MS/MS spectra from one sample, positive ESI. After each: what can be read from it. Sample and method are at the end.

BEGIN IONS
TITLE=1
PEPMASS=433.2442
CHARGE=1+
57.0707 14 C4H9+
70.0658 100 C4H8N+
71.0861 12 C5H11+
85.1015 12 C6H13+
86.0968 23 C5H12N+
110.0716 95 C5H8N3+
120.0812 17 C8H10N+
138.0660 9 C6H8N3O+
149.0231 13 C8H5O3+
178.1340 61 C10H16N3+
183.1494 31 C10H19N2O+
206.1282 21 C11H16N3O+
217.1334 10 C13H17N2O+
223.1551 45
245.1281 9 C14H17N2O2+
251.1503 25 C12H19N4O2+
286.1771 13 C13H24N3O4+
319.2113 9
END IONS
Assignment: Likely formula C22H32N4O5 ([M+H]+, ion C22H33N4O5+). Likely class: Polypeptides. Elutes at 124 s.
Structure candidates for C22H32N4O5 [M+H]+, most likely first: CC(C)CC(NC(=O)C1CCCN1C(=O)C(N)Cc1ccccc1)C(=O)NCC(=O)O (in silico): 0.07; CCC(C)C(NC(=O)C1CCCN1C(=O)C(N)Cc1ccccc1)C(=O)NCC(=O)O (in silico): 0.06; other: 0.87

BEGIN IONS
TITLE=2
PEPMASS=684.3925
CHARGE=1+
70.0657 94 C4H8N+
72.0813 4 C4H10N+
86.0969 95 C5H12N+
102.0555 4 C4H8NO2+
133.0607 11 C4H9N2O3+
185.1647 7 C10H21N2O+
213.0874 13 C9H13N2O4+
215.1389 52 C10H19N2O3+
219.9737 5
220.0002 9
230.1135 94 C9H16N3O4+
243.1338 100 C11H19N2O4+
356.2180 28 C17H30N3O5+
END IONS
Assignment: Composition C31H54N7O10+; not identified further. Likely class: Carboxylic acids and derivatives. Elutes at 130 s.

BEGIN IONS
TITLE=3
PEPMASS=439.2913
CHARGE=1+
70.0657 100 C4H8N+
84.0813 12 C5H10N+
86.0969 35 C5H12N+
116.0708 16 C5H10NO2+
140.1432 18 C9H18N+
181.1333 18 C10H17N2O+
183.1492 40 C10H19N2O+
197.1648 18 C11H21N2O+
209.1281 5 C11H17N2O2+
211.1440 38 C11H19N2O2+
215.1389 26 C10H19N2O3+
225.1597 12 C12H21N2O2+
229.1545 6 C11H21N2O3+
324.2276 4 C17H30N3O3+
326.2072 14 C16H28N3O4+
END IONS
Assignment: Likely formula C22H38N4O5 ([M+H]+, ion C22H39N4O5+). Likely class: Polypeptides. Elutes at 138 s.
Structure candidates for C22H38N4O5 [M+H]+, most likely first: CC(C)CC(N)C(=O)N1CCCC1C(=O)N1CCCC1C(=O)NC(CC(C)C)C(=O)O: 0.04; CCC(C)C(NC(=O)C1CCCN1C(=O)C1CCCN1C(=O)C(N)CC(C)C)C(=O)O (in silico): 0.04; CCC(C)C(N)C(=O)N1CCCC1C(=O)N1CCCC1C(=O)NC(C(=O)O)C(C)CC (in silico): 0.03; CCC(C)C(N)C(=O)N1CCCC1C(=O)N1CCCC1C(=O)NC(CC(C)C)C(=O)O (in silico): 0.03; other: 0.86

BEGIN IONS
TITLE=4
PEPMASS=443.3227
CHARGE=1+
70.0658 15 C4H8N+
72.0814 15 C4H10N+
86.0969 100 C5H12N+
110.0711 6 C5H8N3+
185.1648 30 C10H21N2O+
213.1599 21 C11H21N2O2+
231.1690 10
END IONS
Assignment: Likely formula C22H42N4O5 ([M+H]+, ion C22H43N4O5+). Likely class: Polypeptides. Elutes at 134 s.
Structure candidates for C22H42N4O5 [M+H]+, most likely first: CC(C)CC(NC(=O)C(NC(=O)C(CC(C)C)NC(=O)C(N)C(C)C)C(C)C)C(=O)O: 0.11; other: 0.89

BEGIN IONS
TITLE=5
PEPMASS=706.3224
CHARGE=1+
70.0657 96 C4H8N+
101.0710 8 C4H9N2O+
104.0532 9 C4H10NS+
115.0867 11 C5H11N2O+
120.0808 7 C8H10N+
126.0549 7 C6H8NO2+
198.1234 7 C9H16N3O2+
206.0991 8
216.0979 16 C8H14N3O4+
217.0819 16 C8H13N2O5+
226.1186 32 C10H16N3O3+
234.1085 15 C8H16N3O5+
244.1279 8
251.1206 15 C13H19N2OS+
279.1155 9 C14H19N2O2S+
314.1355 9
331.1606 39
428.2132 100
END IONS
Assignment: Likely formula C32H47N7O9S ([M+H]+, ion C32H48N7O9S+). Likely class: Polypeptides. Elutes at 122 s.
Structure candidates for C32H47N7O9S [M+H]+, most likely first: CSCCC(N)C(=O)NC(Cc1ccccc1)C(=O)N1CCCC1C(=O)N1CCCC1C(=O)NC(CCC(N)=O)C(=O)NC(CO)C(=O)O (in silico): 0.18; other: 0.82

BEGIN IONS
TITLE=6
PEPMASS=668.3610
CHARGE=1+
70.0657 100 C4H8N+
86.0967 6 C5H12N+
125.0707 4 C6H9N2O+
167.0816 13 C8H11N2O2+
184.1079 11 C8H14N3O2+
195.0759 7 C9H11N2O3+
201.1229 8 C9H17N2O3+
212.1029 41 C9H14N3O3+
229.1546 73 C11H21N2O3+
245.1131 7 C10H17N2O5+
309.1431 6
343.1964 4 C14H31O9+
440.2542 11 C25H34N3O4+
END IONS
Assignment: Likely formula C30H49N7O10 ([M+H]+, ion C30H50N7O10+). Elutes at 139 s.

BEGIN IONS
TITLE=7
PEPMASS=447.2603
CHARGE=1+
70.0657 100 C4H8N+
72.0814 5 C4H10N+
86.0969 34 C5H12N+
120.0809 24 C8H10N+
183.1489 32 C10H19N2O+
187.1441 10 C9H19N2O2+
203.1395 7 C9H19N2O3+
211.1440 16 C11H19N2O2+
217.1331 19 C13H17N2O+
245.1283 14 C14H17N2O2+
300.1936 15
END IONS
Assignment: Likely formula C23H34N4O5 ([M+H]+, ion C23H35N4O5+). Likely class: Polypeptides. Elutes at 125 s.
Structure candidates for C23H34N4O5 [M+H]+, most likely first: CC(C)CC(NC(=O)C1CCCN1C(=O)C(N)Cc1ccccc1)C(=O)NC(C)C(=O)O (in silico): 0.15; CCC(C)C(NC(=O)C1CCCN1C(=O)C(N)Cc1ccccc1)C(=O)NC(C)C(=O)O (in silico): 0.05; other: 0.80

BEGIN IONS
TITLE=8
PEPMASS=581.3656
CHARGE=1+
70.0657 100 C4H8N+
72.0814 7 C4H10N+
86.0971 7 C5H12N+
127.0867 13 C6H11N2O+
155.0812 20 C7H11N2O2+
169.1335 75 C9H17N2O+
197.1285 51 C10H17N2O2+
215.1392 52 C10H19N2O3+
254.1486 4
272.1608 18 C12H22N3O4+
310.2127 11 C16H28N3O3+
367.2347 8 C18H31N4O4+
385.2456 6 C18H33N4O5+
581.3649 6 precursor
END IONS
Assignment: Likely formula C28H48N6O7 ([M+H]+, ion C28H49N6O7+). Likely class: Polypeptides. Elutes at 133 s.
Structure candidates for C28H48N6O7 [M+H]+, most likely first: CC(C)CC(NC(=O)C(NC(=O)C1CCCN1)C(C)C)C(=O)NCC(=O)N1CCCC1C(=O)NC(C(=O)O)C(C)C: 0.42; other: 0.58

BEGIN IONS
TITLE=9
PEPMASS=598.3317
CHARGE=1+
110.0717 2 C5H8N3+
132.0535 6 C5H7N3Na+
138.0526 3
217.9133 6
217.9390 2
245.1367 4
251.1356 5 C8H19N4O5+
291.1424 9
348.1884 4 C13H26N5O6+
364.2218 2
387.2133 4
388.1956 24 C17H27N5NaO4+
455.2744 21 C22H36N6NaO3+
461.2710 3
483.2698 1 C23H36N6NaO4+
501.2794 32 C23H38N6NaO5+ (loss of C5H7NO)
554.3439 1 C27H45N7NaO4+ (loss of CO2)
598.3318 100 precursor
END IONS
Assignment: Likely formula C28H45N7O6 ([M+Na]+, ion C28H45N7NaO6+). Likely class: Polypeptides. Elutes at 123 s.
Structure candidates for C28H45N7O6 [M+Na]+, most likely first: CC(C)CC(NC(=O)C1CCCN1C(=O)C(CC(C)C)NC(=O)C(N)Cc1cnc[nH]1)C(=O)N1CCCC1C(=O)O: 0.30; CCC(C)C(NC(=O)C1CCCN1C(=O)C(NC(=O)C(N)Cc1cnc[nH]1)C(C)CC)C(=O)N1CCCC1C(=O)O (in silico): 0.04; other: 0.66

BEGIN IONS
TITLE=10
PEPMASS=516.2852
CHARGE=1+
59.9211 5
70.0657 100 C4H8N+
72.0814 10 C4H10N+
86.0969 56 C5H12N+
104.0533 8 C4H10NS+
131.8271 5
153.1021 84 C8H13N2O+
171.1129 11 C8H15N2O2+
172.1143 5
175.1078 10 C7H15N2O3+
201.1055 86 C9H17N2OS+
217.1364 21 C10H21N2OS+
229.1003 87 C10H17N2O2S+
263.2563 6
288.1909 10
301.7338 6
342.1846 7 C16H28N3O3S+
408.9536 5
END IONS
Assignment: Likely formula C23H41N5O6S ([M+H]+, ion C23H42N5O6S+). Likely class: Polypeptides. Elutes at 130 s.
Structure candidates for C23H41N5O6S [M+H]+, most likely first: CSCCC(NC(=O)C1CCCN1)C(=O)NC(CC(C)C)C(=O)NCC(=O)NC(C(=O)O)C(C)C (in silico): 0.13; CCC(C)C(NC(=O)C(CCSC)NC(=O)C1CCCN1)C(=O)NCC(=O)NC(C(=O)O)C(C)C (in silico): 0.03; other: 0.84

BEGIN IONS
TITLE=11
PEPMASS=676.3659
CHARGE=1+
70.0658 85 C4H8N+
86.0969 36 C5H12N+
127.0866 50 C6H11N2O+
136.0758 97 C8H10NO+
155.0816 100 C7H11N2O2+
181.0971 28 C9H13N2O2+
183.1490 54 C10H19N2O+
211.1431 20 C9H17N5O+•
231.1702 7 C11H23N2O3+
240.1701 25 C12H22N3O2+
266.1124 11 C10H14N6O3+•
268.1648 30 C11H20N6O2+•
275.1030 9 C14H15N2O4+
292.1292 15 C14H18N3O4+
328.2221 13 C14H28N6O3+•
349.1503 9
351.2008 13 C16H31O8+
385.2418 16 C13H33N6O7+
END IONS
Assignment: Likely formula C32H49N7O9 ([M+H]+, ion C32H50N7O9+). Likely class: Carboxylic acids and derivatives. Elutes at 125 s.

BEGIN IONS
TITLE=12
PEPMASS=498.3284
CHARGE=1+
70.0657 100 C4H8N+
72.0815 14 C4H10N+
86.0970 13 C5H12N+
127.0863 9 C6H11N2O+
155.0816 21 C7H11N2O2+
169.1336 45 C9H17N2O+
183.1487 4 C10H19N2O+
197.1289 19 C10H17N2O2+
226.1538 9
254.1507 10 C12H20N3O3+
268.1653 6 C13H22N3O3+
328.2233 7 C16H30N3O4+
339.2381 7
END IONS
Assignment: Likely formula C24H43N5O6 ([M+H]+, ion C24H44N5O6+). Likely class: Polypeptides. Elutes at 137 s.

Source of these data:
The study covers: Botrytis cinerea, Bacillus subtilis
Acquired on: Q Exactive HF
Preparation in this study: Cell pellets extracted with 80% methanol; supernatants extracted with ethyl acetate; dried. UHPLC C18 (Kinetex 50x1 mm), 5 min water/acetonitrile formic acid gradient, Q Exactive HF, positive HESI, DDA.
Study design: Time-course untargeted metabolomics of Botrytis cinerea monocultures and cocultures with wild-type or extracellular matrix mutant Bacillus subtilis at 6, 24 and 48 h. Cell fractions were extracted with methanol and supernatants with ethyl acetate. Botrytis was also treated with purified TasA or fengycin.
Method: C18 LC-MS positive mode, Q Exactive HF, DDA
Dataset: Botrytis-Bacillus - Interaction
Repository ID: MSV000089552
